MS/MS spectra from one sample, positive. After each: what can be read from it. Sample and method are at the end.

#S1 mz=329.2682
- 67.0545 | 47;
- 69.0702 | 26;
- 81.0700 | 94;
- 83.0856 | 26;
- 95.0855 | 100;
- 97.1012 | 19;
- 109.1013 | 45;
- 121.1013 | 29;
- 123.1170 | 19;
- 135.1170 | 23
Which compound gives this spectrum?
C19H37O4+; most likely C19H36O4 as [M+H]+. No structure assigned. Class: Fatty Acyls. (p = 0.82). Retention 6.0 min.
Peaks:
- 67.0545: C5H7+
- 69.0702: C5H9+
- 81.0700: C6H9+
- 83.0856: C6H11+
- 95.0855: C7H11+
- 97.1012: C7H13+
- 109.1013: C8H13+
- 121.1013: C9H13+
- 123.1170: C9H15+
- 135.1170: C10H15+

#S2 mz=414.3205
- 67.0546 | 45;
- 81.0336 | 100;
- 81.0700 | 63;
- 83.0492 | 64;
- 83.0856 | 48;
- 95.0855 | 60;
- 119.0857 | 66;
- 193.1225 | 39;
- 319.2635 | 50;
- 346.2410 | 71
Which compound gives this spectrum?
Ion formula C23H44NO5+; adduct and structure open. (p = 0.90). Retention 6.0 min.
Peaks:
- 67.0546: C5H7+
- 81.0336: C5H5O+
- 81.0700: C6H9+
- 83.0492: C5H7O+
- 83.0856: C6H11+
- 95.0855: C7H11+
- 119.0857: C9H11+
- 193.1225: C12H17O2+
- 319.2635: C21H35O2+ (loss of C2H9NO3)

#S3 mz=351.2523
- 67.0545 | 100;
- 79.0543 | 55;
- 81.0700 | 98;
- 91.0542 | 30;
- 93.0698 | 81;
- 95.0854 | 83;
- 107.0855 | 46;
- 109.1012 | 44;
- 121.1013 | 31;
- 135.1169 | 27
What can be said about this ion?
Ion formula C21H35O4+; adduct and structure open. (p = 0.96). Retention 5.8 min.
Peaks:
- 67.0545: C5H7+
- 79.0543: C6H7+
- 81.0700: C6H9+
- 91.0542: C7H7+
- 93.0698: C7H9+
- 95.0854: C7H11+
- 107.0855: C8H11+
- 109.1012: C8H13+
- 121.1013: C9H13+
- 135.1169: C10H15+

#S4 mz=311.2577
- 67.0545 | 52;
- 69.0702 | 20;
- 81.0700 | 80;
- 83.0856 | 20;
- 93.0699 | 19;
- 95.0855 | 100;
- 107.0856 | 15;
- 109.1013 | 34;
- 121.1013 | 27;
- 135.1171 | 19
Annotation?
Ion formula C19H35O3+; adduct and structure open. Class: Fatty Acyls. (p = 1.00). Retention 6.0 min.
Peaks:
- 67.0545: C5H7+
- 69.0702: C5H9+
- 81.0700: C6H9+
- 83.0856: C6H11+
- 93.0699: C7H9+
- 95.0855: C7H11+
- 107.0856: C8H11+
- 109.1013: C8H13+
- 121.1013: C9H13+
- 135.1171: C10H15+

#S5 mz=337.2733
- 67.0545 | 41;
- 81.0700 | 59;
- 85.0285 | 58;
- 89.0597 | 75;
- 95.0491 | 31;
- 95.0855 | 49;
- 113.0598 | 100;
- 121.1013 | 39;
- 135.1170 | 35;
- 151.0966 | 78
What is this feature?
Ion formula C21H37O3+; adduct and structure open. (p = 0.99). Retention 6.0 min.
Chance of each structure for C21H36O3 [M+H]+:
- CCCCCC=CCC=CCCCCCC=CC(=O)CC(O)CO (in silico) (0.14)
- CCCCCCCCC=CC=C(C)C1CCCC(CC(=O)OC)O1 (0.03)
- something else (0.83)
Peaks:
- 67.0545: C5H7+
- 81.0700: C6H9+
- 85.0285: C4H5O2+
- 95.0491: C6H7O+
- 95.0855: C7H11+
- 113.0598: C6H9O2+
- 121.1013: C9H13+
- 135.1170: C10H15+

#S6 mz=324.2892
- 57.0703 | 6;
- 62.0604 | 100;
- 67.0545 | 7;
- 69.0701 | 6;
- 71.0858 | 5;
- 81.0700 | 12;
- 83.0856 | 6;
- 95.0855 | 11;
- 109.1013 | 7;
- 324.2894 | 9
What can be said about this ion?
Lipid NAE 18:2 (C20H37NO2, [M+H]+); chains and positions are not fixed. (p = 0.96). Retention 5.9 min.
Peaks:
- 57.0703: C4H9+
- 62.0604: C2H8NO+
- 67.0545: C5H7+
- 69.0701: C5H9+
- 71.0858: C5H11+
- 81.0700: C6H9+
- 83.0856: C6H11+
- 95.0855: C7H11+
- 109.1013: C8H13+
- 324.2894: C20H38NO2+ precursor

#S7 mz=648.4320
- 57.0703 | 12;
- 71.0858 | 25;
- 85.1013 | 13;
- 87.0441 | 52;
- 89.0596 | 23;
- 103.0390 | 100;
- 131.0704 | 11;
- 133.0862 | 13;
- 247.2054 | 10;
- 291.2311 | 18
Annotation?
C33H62NO11+; most likely C33H58O11 as [M+NH4]+. No structure assigned. Class: Phenol ethers. (p = 0.98). Retention 5.8 min.
Chance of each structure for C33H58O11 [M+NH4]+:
- CCCCCCCCCc1ccc(OCCOCCOCCOCCOCCOCCOCCOCCOCC(=O)O)cc1 (in silico) (0.11)
- CCC(C)CCC(CC)c1ccc(OCCOCCOCCOCCOCCOCCOCCOCCOCC(=O)O)cc1 (0.05)
- something else (0.84)
Peaks:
- 57.0703: C4H9+
- 71.0858: C5H11+
- 85.1013: C6H13+
- 87.0441: C4H7O2+
- 89.0596: C4H9O2+
- 103.0390: C4H7O3+
- 131.0704: C6H11O3+
- 133.0862: C6H13O3+
- 247.2054: C17H27O+
- 291.2311: C19H31O2+

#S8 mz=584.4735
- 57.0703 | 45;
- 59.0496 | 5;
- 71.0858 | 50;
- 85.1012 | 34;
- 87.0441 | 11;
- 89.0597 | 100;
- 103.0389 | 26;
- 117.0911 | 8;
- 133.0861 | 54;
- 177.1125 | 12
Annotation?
C30H66NO9+; most likely C30H62O9 as [M+NH4]+. No structure assigned. Class: Organooxygen compounds. (p = 0.98). Retention 6.2 min.
Chance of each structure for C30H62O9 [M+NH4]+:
- CCCCCCCCCCCCCCOCCOCCOCCOCCOCCOCCOCCOCCO (0.50)
- something else (0.50)
Peaks:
- 57.0703: C4H9+
- 59.0496: C3H7O+
- 71.0858: C5H11+
- 85.1012: C6H13+
- 87.0441: C4H7O2+
- 89.0597: C4H9O2+
- 103.0389: C4H7O3+
- 117.0911: C6H13O2+
- 133.0861: C6H13O3+
- 177.1125: C8H17O4+

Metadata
Species: Homo sapiens
Instrument: Q Exactive
Method: positive mode, Q Exactive
Material: stool
Clinical group: schizophrenia
Data set: Schizophrenia and aging study
